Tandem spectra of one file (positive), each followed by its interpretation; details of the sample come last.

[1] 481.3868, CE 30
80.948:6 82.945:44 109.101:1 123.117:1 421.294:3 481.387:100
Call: Unassigned. RT = 3.1 min

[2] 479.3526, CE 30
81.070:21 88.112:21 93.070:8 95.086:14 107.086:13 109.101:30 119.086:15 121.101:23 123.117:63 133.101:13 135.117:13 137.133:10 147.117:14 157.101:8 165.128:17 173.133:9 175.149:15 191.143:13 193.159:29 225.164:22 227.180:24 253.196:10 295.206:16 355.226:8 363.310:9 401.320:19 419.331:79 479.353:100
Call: Ion formula C32H47O3+; adduct and structure open. RT = 3.4 min.
Peak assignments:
  479.353 C32H47O3+ precursor
  419.331 C30H43O+ (loss of C2H4O2)
  401.320 C30H41+ (loss of C2H6O3)
  295.206 C21H27O+ (loss of C11H20O2)
  253.196 C19H25+
  227.180 C17H23+
  225.164 C17H21+
  193.159 C13H21O+
  191.143 C13H19O+
  175.149 C13H19+
  173.133 C13H17+
  165.128 C11H17O+
  157.101 C12H13+
  147.117 C11H15+
  137.133 C10H17+
  135.117 C10H15+
  133.101 C10H13+
  123.117 C9H15+
  121.101 C9H13+
  119.086 C9H11+
  109.101 C8H13+
  107.086 C8H11+
  95.086 C7H11+
  93.070 C7H9+
  81.070 C6H9+

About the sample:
Organism or sample type: Arabidopsis thaliana
MS platform: Thermo Q Exactive HF hybrid Orbitrap
Sample: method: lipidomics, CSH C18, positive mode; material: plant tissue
Title: Arabidopsis Nit1 knockout metabolomics
Accession: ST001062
